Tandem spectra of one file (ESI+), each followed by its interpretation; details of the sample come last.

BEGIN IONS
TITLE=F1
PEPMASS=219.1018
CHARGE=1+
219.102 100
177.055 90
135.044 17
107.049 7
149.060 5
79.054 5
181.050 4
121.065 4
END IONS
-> Ion formula C13H15O3+; adduct and structure open. Estimated probability 1.00. Retention time: 7.5 min.
Peaks:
  219.102: precursor
  177.055: C10H9O3+ (loss of C3H6)
  149.060: C9H9O2+ (loss of C4H6O)
  135.044: C8H7O2+ (loss of C5H8O)
  121.065: C8H9O+ (loss of C5H6O2)
  107.049: C7H7O+ (loss of C6H8O2)
  79.054: C6H7+ (loss of C7H8O3)

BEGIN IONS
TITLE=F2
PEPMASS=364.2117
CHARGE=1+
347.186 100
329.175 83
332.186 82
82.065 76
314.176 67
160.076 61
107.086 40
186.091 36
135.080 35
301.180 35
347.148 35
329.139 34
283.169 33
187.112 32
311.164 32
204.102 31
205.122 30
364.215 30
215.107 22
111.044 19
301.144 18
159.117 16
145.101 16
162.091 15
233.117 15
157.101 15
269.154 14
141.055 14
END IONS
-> Ion formula C20H30NO5+; adduct and structure open. Estimated probability 0.99. Retention time: 7.5 min.
Peaks:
  364.215: precursor
  347.186: C20H27O5+ (loss of NH3)
  332.186: C19H26NO4+ (loss of CH4O)
  329.175: C20H25O4+ (loss of H2O + NH3)
  314.176: C19H24NO3+ (loss of CH6O2)
  311.164: C20H23O3+ (loss of 2 H2O + NH3)
  301.180: C19H25O3+ (loss of CH5NO2)
  301.144: C18H21O4+ (loss of C2H9NO)
  283.169: C19H23O2+ (loss of CH7NO3)
  269.154: C18H21O2+ (loss of C2H9NO3)
  233.117: C14H17O3+ (loss of C6H13NO2)
  215.107: C14H15O2+ (loss of C6H15NO3)
  205.122: C13H17O2+ (loss of C7H13NO3)
  204.102: C12H14NO2+ (loss of C8H16O3)
  187.112: C13H15O+ (loss of C7H15NO4)
  186.091: C12H12NO+ (loss of C8H18O4)
  162.091: C10H12NO+
  160.076: C10H10NO+
  159.117: C12H15+
  157.101: C12H13+
  141.055: C7H9O3+
  135.080: C9H11O+
  111.044: C6H7O2+
  107.086: C8H11+

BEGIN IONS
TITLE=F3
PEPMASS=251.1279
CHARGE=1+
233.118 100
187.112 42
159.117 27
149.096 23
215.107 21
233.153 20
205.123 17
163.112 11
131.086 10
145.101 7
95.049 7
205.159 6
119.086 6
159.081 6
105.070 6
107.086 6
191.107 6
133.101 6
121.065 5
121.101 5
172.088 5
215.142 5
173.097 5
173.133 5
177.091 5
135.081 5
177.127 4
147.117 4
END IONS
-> C14H19O4+; most likely C14H18O4 as [M+H]+. No structure assigned. Estimated probability 0.84. Retention time: 7.8 min.
Peaks:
  233.118: C14H17O3+ (loss of H2O)
  215.107: C14H15O2+ (loss of 2 H2O)
  205.123: C13H17O2+ (loss of CH2O2)
  191.107: C12H15O2+ (loss of C2H4O2)
  187.112: C13H15O+ (loss of CH2O2 + H2O)
  177.127: C12H17O+ (loss of C2H2O3)
  177.091: C11H13O2+ (loss of C3H6O2)
  173.133: C13H17+ (loss of CH2O4)
  173.097: C12H13O+ (loss of C2H6O3)
  163.112: C11H15O+ (loss of C3H4O3)
  159.117: C12H15+ (loss of C2H4O4)
  159.081: C11H11O+ (loss of C3H8O3)
  149.096: C10H13O+ (loss of C4H6O3)
  147.117: C11H15+ (loss of C3H4O4)
  135.081: C9H11O+ (loss of C5H8O3)
  131.086: C10H11+ (loss of C4H8O4)
  121.101: C9H13+ (loss of C5H6O4)
  121.065: C8H9O+ (loss of C6H10O3)
  119.086: C9H11+ (loss of C5H8O4)
  107.086: C8H11+ (loss of C6H8O4)
  105.070: C8H9+ (loss of C6H10O4)
  95.049: C6H7O+ (loss of C8H12O3)

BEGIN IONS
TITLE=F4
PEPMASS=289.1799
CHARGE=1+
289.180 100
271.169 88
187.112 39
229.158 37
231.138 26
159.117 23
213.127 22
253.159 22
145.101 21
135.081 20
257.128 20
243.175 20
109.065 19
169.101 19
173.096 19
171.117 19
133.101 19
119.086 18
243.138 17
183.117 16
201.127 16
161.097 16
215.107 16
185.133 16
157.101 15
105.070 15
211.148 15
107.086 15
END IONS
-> Ion formula C18H25O3+; adduct and structure open. Estimated probability 1.00. Retention time: 7.6 min.
Peaks:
  289.180: precursor
  271.169: C18H23O2+ (loss of H2O)
  253.159: C18H21O+ (loss of 2 H2O)
  243.175: C17H23O+ (loss of CH2O2)
  243.138: C16H19O2+ (loss of C2H6O)
  231.138: C15H19O2+ (loss of C3H6O)
  215.107: C14H15O2+ (loss of C4H10O)
  213.127: C15H17O+ (loss of C3H8O2)
  211.148: C16H19+ (loss of C2H6O3)
  201.127: C14H17O+ (loss of C4H8O2)
  187.112: C13H15O+ (loss of C5H10O2)
  185.133: C14H17+ (loss of C4H8O3)
  183.117: C14H15+ (loss of C4H10O3)
  173.096: C12H13O+ (loss of C6H12O2)
  171.117: C13H15+ (loss of C5H10O3)
  169.101: C13H13+ (loss of C5H12O3)
  161.097: C11H13O+ (loss of C7H12O2)
  159.117: C12H15+ (loss of C6H10O3)
  157.101: C12H13+ (loss of C6H12O3)
  135.081: C9H11O+ (loss of C9H14O2)
  119.086: C9H11+ (loss of C9H14O3)
  109.065: C7H9O+ (loss of C11H16O2)
  107.086: C8H11+ (loss of C10H14O3)
  105.070: C8H9+ (loss of C10H16O3)

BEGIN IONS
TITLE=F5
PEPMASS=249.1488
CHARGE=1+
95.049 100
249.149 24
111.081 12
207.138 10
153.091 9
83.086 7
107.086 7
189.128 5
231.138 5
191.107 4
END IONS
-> Ion formula C15H21O3+; adduct and structure open. Estimated probability 1.00. Retention time: 7.6 min.
Peaks:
  249.149: precursor
  231.138: C15H19O2+ (loss of H2O)
  207.138: C13H19O2+ (loss of C2H2O)
  191.107: C12H15O2+ (loss of C3H6O)
  189.128: C13H17O+ (loss of C2H4O2)
  153.091: C9H13O2+ (loss of C6H8O)
  111.081: C7H11O+ (loss of C8H10O2)
  107.086: C8H11+ (loss of C7H10O3)
  95.049: C6H7O+ (loss of C9H14O2)
  83.086: C6H11+ (loss of C9H10O3)

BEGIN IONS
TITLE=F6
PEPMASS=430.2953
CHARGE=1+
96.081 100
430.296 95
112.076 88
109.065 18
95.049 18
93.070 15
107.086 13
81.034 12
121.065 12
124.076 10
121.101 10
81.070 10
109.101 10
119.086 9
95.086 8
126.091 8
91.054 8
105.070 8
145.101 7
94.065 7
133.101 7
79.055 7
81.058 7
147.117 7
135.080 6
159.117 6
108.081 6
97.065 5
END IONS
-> Ion formula C26H40NO4+; adduct and structure open. Estimated probability 1.00. Retention time: 7.6 min.
Peaks:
  430.296: precursor
  159.117: C12H15+
  147.117: C11H15+
  135.080: C9H11O+
  126.091: C7H12NO+
  124.076: C7H10NO+
  121.101: C9H13+
  121.065: C8H9O+
  119.086: C9H11+
  112.076: C6H10NO+
  109.101: C8H13+
  109.065: C7H9O+
  108.081: C7H10N+
  107.086: C8H11+
  105.070: C8H9+
  97.065: C6H9O+
  96.081: C6H10N+
  95.086: C7H11+
  95.049: C6H7O+
  94.065: C6H8N+
  93.070: C7H9+
  91.054: C7H7+
  81.070: C6H9+
  81.034: C5H5O+
  79.055: C6H7+

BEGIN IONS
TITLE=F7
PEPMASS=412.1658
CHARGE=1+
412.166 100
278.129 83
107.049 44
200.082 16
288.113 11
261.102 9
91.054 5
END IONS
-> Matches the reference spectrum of Coelenteramide. Formula C25H21N3O3, ion [M+H]+, structure OC(Cc1ccc(O)cc1)=Nc1ncc(-c2ccc(O)cc2)nc1Cc1ccccc1. No standard was run, so an isomer is possible. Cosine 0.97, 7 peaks. Retention time: 7.8 min.
Peaks:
  412.166: precursor
  288.113: C18H14N3O+ (loss of C7H8O2)
  278.129: C17H16N3O+ (loss of C8H6O2)
  261.102: C17H13N2O+ from *c1ncc(-c2ccc(O)cc2)nc1Cc1ccccc1
  200.082: C11H10N3O+
  107.049: C7H7O+ hydroxybenzyl
  91.054: C7H7+ benzyl/tropylium

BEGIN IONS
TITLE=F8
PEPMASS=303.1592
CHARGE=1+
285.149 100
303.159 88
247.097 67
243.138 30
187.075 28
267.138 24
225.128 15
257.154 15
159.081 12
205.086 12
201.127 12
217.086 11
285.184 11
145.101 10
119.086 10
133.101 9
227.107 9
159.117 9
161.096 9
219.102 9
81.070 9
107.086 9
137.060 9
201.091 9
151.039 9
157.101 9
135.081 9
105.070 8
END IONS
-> Ion formula C18H23O4+; adduct and structure open. Estimated probability 1.00. Retention time: 7.5 min.
Peaks:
  303.159: precursor
  285.149: C18H21O3+ (loss of H2O)
  267.138: C18H19O2+ (loss of 2 H2O)
  257.154: C17H21O2+ (loss of CH2O2)
  247.097: C14H15O4+ (loss of C4H8)
  243.138: C16H19O2+ (loss of C2H4O2)
  227.107: C15H15O2+ (loss of C3H8O2)
  225.128: C16H17O+ (loss of C2H6O3)
  219.102: C13H15O3+ (loss of C5H8O)
  217.086: C13H13O3+ (loss of C5H10O)
  205.086: C12H13O3+ (loss of C6H10O)
  201.127: C14H17O+ (loss of C4H6O3)
  201.091: C13H13O2+ (loss of C5H10O2)
  187.075: C12H11O2+ (loss of C6H12O2)
  161.096: C11H13O+ (loss of C7H10O3)
  159.117: C12H15+ (loss of C6H8O4)
  159.081: C11H11O+ (loss of C7H12O3)
  157.101: C12H13+ (loss of C6H10O4)
  151.039: C8H7O3+ (loss of C10H16O)
  137.060: C8H9O2+ (loss of C10H14O2)
  135.081: C9H11O+ (loss of C9H12O3)
  119.086: C9H11+ (loss of C9H12O4)
  107.086: C8H11+ (loss of C10H12O4)
  105.070: C8H9+ (loss of C10H14O4)
  81.070: C6H9+

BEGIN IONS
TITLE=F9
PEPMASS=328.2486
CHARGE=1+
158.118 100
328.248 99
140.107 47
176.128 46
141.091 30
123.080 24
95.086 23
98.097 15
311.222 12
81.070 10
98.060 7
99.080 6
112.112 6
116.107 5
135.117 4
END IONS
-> [M+H]+ of C18H33NO4; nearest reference CC(C)CC1NC(=O)CCCCCCCC(C)OC(=O)CC1O, or a close isomer. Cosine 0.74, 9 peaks. Retention time: 7.4 min.
Peaks:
  328.248: precursor
  176.128: C8H18NO3+ (loss of C10H16O)
  158.118: C8H16NO2+ (loss of C10H18O2)
  140.107: C8H14NO+ (loss of C10H20O3)
  135.117: C10H15+ (loss of C8H19NO4)
  123.080: C8H11O+
  116.107: C6H14NO+
  112.112: C7H14N+

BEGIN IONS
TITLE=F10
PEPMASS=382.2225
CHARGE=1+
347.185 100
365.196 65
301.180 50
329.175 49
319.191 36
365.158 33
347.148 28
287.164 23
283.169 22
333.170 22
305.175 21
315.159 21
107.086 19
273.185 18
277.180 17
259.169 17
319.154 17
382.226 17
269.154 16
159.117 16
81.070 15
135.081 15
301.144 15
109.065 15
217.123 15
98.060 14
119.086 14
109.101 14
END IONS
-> Ion formula C20H32NO6+; adduct and structure open. Estimated probability 1.00. Retention time: 7.5 min.
Peaks:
  382.226: precursor
  365.196: C20H29O6+ (loss of NH3)
  347.185: C20H27O5+ (loss of H2O + NH3)
  333.170: C19H25O5+ (loss of CH7NO)
  329.175: C20H25O4+ (loss of 2 H2O + NH3)
  319.191: C19H27O4+ (loss of CH5NO2)
  319.154: C18H23O5+ (loss of C2H9NO)
  315.159: C19H23O4+ (loss of CH9NO2)
  305.175: C18H25O4+ (loss of C2H7NO2)
  301.180: C19H25O3+ (loss of CH7NO3)
  301.144: C18H21O4+ (loss of C2H11NO2)
  287.164: C18H23O3+ (loss of C2H9NO3)
  283.169: C19H23O2+ (loss of CH9NO4)
  277.180: C17H25O3+ (loss of C3H7NO3)
  273.185: C18H25O2+ (loss of C2H7NO4)
  269.154: C18H21O2+ (loss of C2H11NO4)
  259.169: C17H23O2+ (loss of C3H9NO4)
  217.123: C14H17O2+ (loss of C6H15NO4)
  159.117: C12H15+
  135.081: C9H11O+
  119.086: C9H11+
  109.101: C8H13+
  109.065: C7H9O+
  107.086: C8H11+
  81.070: C6H9+

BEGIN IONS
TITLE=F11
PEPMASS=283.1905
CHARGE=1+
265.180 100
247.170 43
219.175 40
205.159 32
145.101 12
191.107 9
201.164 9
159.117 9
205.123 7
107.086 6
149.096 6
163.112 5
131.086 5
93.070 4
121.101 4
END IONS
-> C16H27O4+; most likely C16H26O4 as [M+H]+. No structure assigned. Estimated probability 0.98. Retention time: 7.5 min.
Peaks:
  265.180: C16H25O3+ (loss of H2O)
  247.170: C16H23O2+ (loss of 2 H2O)
  219.175: C15H23O+ (loss of CH2O2 + H2O)
  205.159: C14H21O+ (loss of C2H6O3)
  205.123: C13H17O2+ (loss of C3H10O2)
  201.164: C15H21+ (loss of CH6O4)
  163.112: C11H15O+ (loss of C5H12O3)
  149.096: C10H13O+ (loss of C6H14O3)
  131.086: C10H11+ (loss of C6H16O4)
  121.101: C9H13+ (loss of C7H14O4)
  107.086: C8H11+ (loss of C8H16O4)
  93.070: C7H9+ (loss of C9H18O4)

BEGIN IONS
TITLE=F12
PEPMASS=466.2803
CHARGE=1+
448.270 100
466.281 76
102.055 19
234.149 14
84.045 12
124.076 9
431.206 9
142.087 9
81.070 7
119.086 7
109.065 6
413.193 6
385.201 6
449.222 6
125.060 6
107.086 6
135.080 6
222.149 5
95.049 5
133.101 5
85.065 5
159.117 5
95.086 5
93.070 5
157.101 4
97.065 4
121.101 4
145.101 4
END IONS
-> Ion formula C25H40NO7+; adduct and structure open. Estimated probability 1.00. Retention time: 7.4 min.
Peaks:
  466.281: precursor
  448.270: C25H38NO6+ (loss of H2O)
  385.201: C23H29O5+ (loss of C2H11NO2)
  234.149: C14H20NO2+
  222.149: C13H20NO2+
  159.117: C12H15+
  157.101: C12H13+
  142.087: C7H12NO2+
  135.080: C9H11O+
  125.060: C7H9O2+
  124.076: C7H10NO+
  121.101: C9H13+
  119.086: C9H11+
  109.065: C7H9O+
  107.086: C8H11+
  102.055: C4H8NO2+
  97.065: C6H9O+
  95.086: C7H11+
  95.049: C6H7O+
  93.070: C7H9+
  85.065: C5H9O+
  84.045: C4H6NO+
  81.070: C6H9+

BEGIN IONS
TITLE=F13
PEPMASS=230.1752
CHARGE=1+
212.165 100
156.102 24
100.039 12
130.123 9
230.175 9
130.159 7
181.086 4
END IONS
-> C12H24NO3+; most likely C12H23NO3 as [M+H]+. No structure assigned. Likely class: Fatty Acyls. Estimated probability 0.99. Retention time: 7.7 min.
Candidates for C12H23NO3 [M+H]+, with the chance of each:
  4-(dibutylamino)-4-oxobutanoic acid, CCCCN(CCCC)C(=O)CCC(=O)O, p=0.32
  4-(octylamino)-4-oxobutanoic acid, CCCCCCCCNC(=O)CCC(=O)O, p=0.04
  4-[bis(2-methylpropyl)amino]-4-oxobutanoic acid, CC(C)CN(CC(C)C)C(=O)CCC(=O)O, p=0.04
  something else, p=0.60
Peaks:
  230.175: precursor
  212.165: C12H22NO2+ (loss of H2O)
  156.102: C8H14NO2+ (loss of C4H10O)
  130.159: C8H20N+ (loss of C4H4O3)
  130.123: C7H16NO+ (loss of C5H8O2)
  100.039: C4H6NO2+ (loss of C8H18O)

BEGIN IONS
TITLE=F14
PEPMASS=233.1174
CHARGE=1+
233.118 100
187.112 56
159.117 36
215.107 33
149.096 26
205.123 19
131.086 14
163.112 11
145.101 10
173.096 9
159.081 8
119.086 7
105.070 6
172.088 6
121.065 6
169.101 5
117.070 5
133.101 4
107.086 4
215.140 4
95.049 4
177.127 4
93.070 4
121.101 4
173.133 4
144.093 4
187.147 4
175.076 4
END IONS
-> Ion formula C14H17O3+; adduct and structure open. Estimated probability 1.00. Retention time: 7.8 min.
Peaks:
  233.118: precursor
  215.107: C14H15O2+ (loss of H2O)
  205.123: C13H17O2+ (loss of CO)
  187.112: C13H15O+ (loss of CH2O2)
  177.127: C12H17O+ (loss of C2O2)
  175.076: C11H11O2+ (loss of C3H6O)
  173.096: C12H13O+ (loss of C2H4O2)
  172.088: C12H12O+•
  169.101: C13H13+ (loss of CH2O2 + H2O)
  163.112: C11H15O+ (loss of C3H2O2)
  159.117: C12H15+ (loss of C2H2O3)
  159.081: C11H11O+ (loss of C3H6O2)
  149.096: C10H13O+ (loss of C4H4O2)
  131.086: C10H11+ (loss of C4H6O3)
  121.101: C9H13+ (loss of C5H4O3)
  121.065: C8H9O+ (loss of C6H8O2)
  119.086: C9H11+ (loss of C5H6O3)
  117.070: C9H9+ (loss of C5H8O3)
  107.086: C8H11+ (loss of C6H6O3)
  105.070: C8H9+ (loss of C6H8O3)
  95.049: C6H7O+ (loss of C8H10O2)
  93.070: C7H9+ (loss of C7H8O3)

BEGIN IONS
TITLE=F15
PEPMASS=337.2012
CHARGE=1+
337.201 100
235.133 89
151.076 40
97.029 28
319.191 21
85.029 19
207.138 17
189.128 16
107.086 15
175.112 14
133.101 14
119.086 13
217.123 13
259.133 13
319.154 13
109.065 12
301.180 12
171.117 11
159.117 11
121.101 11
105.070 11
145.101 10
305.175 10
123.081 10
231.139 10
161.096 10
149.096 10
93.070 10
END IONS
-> Ion formula C19H29O5+; adduct and structure open. Estimated probability 1.00. Retention time: 7.6 min.
Peaks:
  337.201: precursor
  319.191: C19H27O4+ (loss of H2O)
  305.175: C18H25O4+ (loss of CH4O)
  301.180: C19H25O3+ (loss of 2 H2O)
  259.133: C16H19O3+ (loss of C3H10O2)
  235.133: C14H19O3+ (loss of C5H10O2)
  231.139: C15H19O2+ (loss of C4H10O3)
  217.123: C14H17O2+ (loss of C5H12O3)
  207.138: C13H19O2+ (loss of C6H10O3)
  189.128: C13H17O+ (loss of C6H12O4)
  175.112: C12H15O+ (loss of C7H14O4)
  171.117: C13H15+ (loss of C6H14O5)
  161.096: C11H13O+ (loss of C8H16O4)
  159.117: C12H15+ (loss of C7H14O5)
  151.076: C9H11O2+ (loss of C10H18O3)
  149.096: C10H13O+ (loss of C9H16O4)
  123.081: C8H11O+
  121.101: C9H13+
  119.086: C9H11+
  109.065: C7H9O+
  107.086: C8H11+
  105.070: C8H9+
  97.029: C5H5O2+
  93.070: C7H9+
  85.029: C4H5O2+

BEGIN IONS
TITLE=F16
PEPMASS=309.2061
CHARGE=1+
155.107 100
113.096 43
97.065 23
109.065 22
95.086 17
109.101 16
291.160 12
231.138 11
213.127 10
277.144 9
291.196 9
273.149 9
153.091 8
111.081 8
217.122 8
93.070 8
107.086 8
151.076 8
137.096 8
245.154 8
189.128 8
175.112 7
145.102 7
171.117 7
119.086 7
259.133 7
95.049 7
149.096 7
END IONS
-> Ion formula C18H29O4+; adduct and structure open. Estimated probability 1.00. Retention time: 7.3 min.
Peaks:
  291.196: C18H27O3+ (loss of H2O)
  245.154: C16H21O2+ (loss of C2H8O2)
  231.138: C15H19O2+ (loss of C3H10O2)
  213.127: C15H17O+ (loss of C3H12O3)
  189.128: C13H17O+ (loss of C5H12O3)
  175.112: C12H15O+ (loss of C6H14O3)
  155.107: C9H15O2+ (loss of C9H14O2)
  153.091: C9H13O2+ (loss of C9H16O2)
  151.076: C9H11O2+ (loss of C9H18O2)
  149.096: C10H13O+ (loss of C8H16O3)
  137.096: C9H13O+ (loss of C9H16O3)
  119.086: C9H11+ (loss of C9H18O4)
  113.096: C7H13O+ (loss of C11H16O3)
  111.081: C7H11O+ (loss of C11H18O3)
  109.101: C8H13+
  109.065: C7H9O+
  107.086: C8H11+
  97.065: C6H9O+
  95.086: C7H11+
  95.049: C6H7O+
  93.070: C7H9+

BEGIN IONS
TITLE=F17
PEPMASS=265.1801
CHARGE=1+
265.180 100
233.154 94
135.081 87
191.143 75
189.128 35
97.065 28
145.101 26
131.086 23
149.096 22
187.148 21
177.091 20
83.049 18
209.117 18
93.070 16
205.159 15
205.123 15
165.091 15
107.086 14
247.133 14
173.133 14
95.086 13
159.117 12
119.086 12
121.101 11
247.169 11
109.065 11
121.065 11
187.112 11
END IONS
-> Ion formula C16H25O3+; adduct and structure open. Estimated probability 1.00. Retention time: 7.8 min.
Peaks:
  265.180: precursor
  247.169: C16H23O2+ (loss of H2O)
  233.154: C15H21O2+ (loss of CH4O)
  209.117: C12H17O3+ (loss of C4H8)
  205.159: C14H21O+ (loss of C2H4O2)
  205.123: C13H17O2+ (loss of C3H8O)
  191.143: C13H19O+ (loss of C3H6O2)
  189.128: C13H17O+ (loss of C3H8O2)
  187.148: C14H19+ (loss of C2H6O3)
  187.112: C13H15O+ (loss of C3H10O2)
  177.091: C11H13O2+ (loss of C5H12O)
  173.133: C13H17+ (loss of C3H8O3)
  165.091: C10H13O2+ (loss of C6H12O)
  159.117: C12H15+ (loss of C4H10O3)
  149.096: C10H13O+ (loss of C6H12O2)
  135.081: C9H11O+ (loss of C7H14O2)
  131.086: C10H11+ (loss of C6H14O3)
  121.101: C9H13+ (loss of C7H12O3)
  121.065: C8H9O+ (loss of C8H16O2)
  119.086: C9H11+ (loss of C7H14O3)
  109.065: C7H9O+ (loss of C9H16O2)
  107.086: C8H11+ (loss of C8H14O3)
  97.065: C6H9O+ (loss of C10H16O2)
  95.086: C7H11+ (loss of C9H14O3)
  93.070: C7H9+ (loss of C9H16O3)
  83.049: C5H7O+ (loss of C11H18O2)

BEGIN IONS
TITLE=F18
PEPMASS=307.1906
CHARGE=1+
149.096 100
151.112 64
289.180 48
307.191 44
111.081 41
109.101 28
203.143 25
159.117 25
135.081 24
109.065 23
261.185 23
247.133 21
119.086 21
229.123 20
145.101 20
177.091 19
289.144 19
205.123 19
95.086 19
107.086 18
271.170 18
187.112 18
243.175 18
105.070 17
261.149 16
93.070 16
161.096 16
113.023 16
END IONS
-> Ion formula C18H27O4+; adduct and structure open. Estimated probability 1.00. Retention time: 7.4 min.
Peaks:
  307.191: precursor
  289.180: C18H25O3+ (loss of H2O)
  271.170: C18H23O2+ (loss of 2 H2O)
  261.185: C17H25O2+ (loss of CH2O2)
  261.149: C16H21O3+ (loss of C2H6O)
  247.133: C15H19O3+ (loss of C3H8O)
  243.175: C17H23O+ (loss of CH2O2 + H2O)
  229.123: C15H17O2+ (loss of C3H10O2)
  205.123: C13H17O2+ (loss of C5H10O2)
  203.143: C14H19O+ (loss of C4H8O3)
  187.112: C13H15O+ (loss of C5H12O3)
  177.091: C11H13O2+ (loss of C7H14O2)
  161.096: C11H13O+ (loss of C7H14O3)
  159.117: C12H15+ (loss of C6H12O4)
  151.112: C10H15O+ (loss of C8H12O3)
  149.096: C10H13O+ (loss of C8H14O3)
  135.081: C9H11O+ (loss of C9H16O3)
  119.086: C9H11+ (loss of C9H16O4)
  113.023: C5H5O3+ (loss of C13H22O)
  111.081: C7H11O+ (loss of C11H16O3)
  109.101: C8H13+ (loss of C10H14O4)
  109.065: C7H9O+ (loss of C11H18O3)
  107.086: C8H11+
  105.070: C8H9+
  95.086: C7H11+
  93.070: C7H9+

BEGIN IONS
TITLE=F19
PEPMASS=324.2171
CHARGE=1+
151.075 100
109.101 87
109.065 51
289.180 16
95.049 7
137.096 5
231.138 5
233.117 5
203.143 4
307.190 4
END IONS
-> Ion formula C18H30NO4+; adduct and structure open. Estimated probability 1.00. Retention time: 7.7 min.
Peaks:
  307.190: C18H27O4+ (loss of NH3)
  289.180: C18H25O3+ (loss of H2O + NH3)
  231.138: C15H19O2+ (loss of C3H11NO2)
  203.143: C14H19O+ (loss of C4H11NO3)
  151.075: C9H11O2+ (loss of C9H19NO2)
  137.096: C9H13O+ (loss of C9H17NO3)
  109.101: C8H13+
  109.065: C7H9O+
  95.049: C6H7O+

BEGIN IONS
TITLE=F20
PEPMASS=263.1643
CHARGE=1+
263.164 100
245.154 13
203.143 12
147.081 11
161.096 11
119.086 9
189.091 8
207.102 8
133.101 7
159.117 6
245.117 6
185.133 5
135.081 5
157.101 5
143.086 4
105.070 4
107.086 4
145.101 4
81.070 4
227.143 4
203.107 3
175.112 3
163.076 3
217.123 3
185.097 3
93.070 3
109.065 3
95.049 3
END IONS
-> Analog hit: Damsin | C=C1C(=O)OC2C1CCC(C)C1CCC(=O)C12C | [M+H]+ | delta +14.0157 | +CH2. That gives C16H22O3 ([M+H]+). The formula is firmer than the structure. Retention time: 7.4 min.
Peaks:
  263.164: precursor
  245.154: C16H21O2+ (loss of H2O)
  227.143: C16H19O+ (loss of 2 H2O)
  203.143: C14H19O+ (loss of C2H4O2)
  203.107: C13H15O2+ (loss of C3H8O)
  189.091: C12H13O2+ (loss of C4H10O)
  185.133: C14H17+ (loss of C2H6O3)
  185.097: C13H13O+ (loss of C3H10O2)
  175.112: C12H15O+ (loss of C4H8O2)
  161.096: C11H13O+ (loss of C5H10O2)
  159.117: C12H15+ (loss of C4H8O3)
  157.101: C12H13+ (loss of C4H10O3)
  147.081: C10H11O+ (loss of C6H12O2)
  143.086: C11H11+ (loss of C5H12O3)
  135.081: C9H11O+ (loss of C7H12O2)
  119.086: C9H11+ (loss of C7H12O3)
  109.065: C7H9O+ (loss of C9H14O2)
  107.086: C8H11+ (loss of C8H12O3)
  105.070: C8H9+ (loss of C8H14O3)
  93.070: C7H9+ (loss of C9H14O3)
  81.070: C6H9+ (loss of C10H14O3)

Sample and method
Source given for the study: Ocean Environmental Samples
MS platform: Q Exactive
Method: Q Exactive LC-MS
Dataset: 220420 PlumesBlooms EnvMetabOrbi
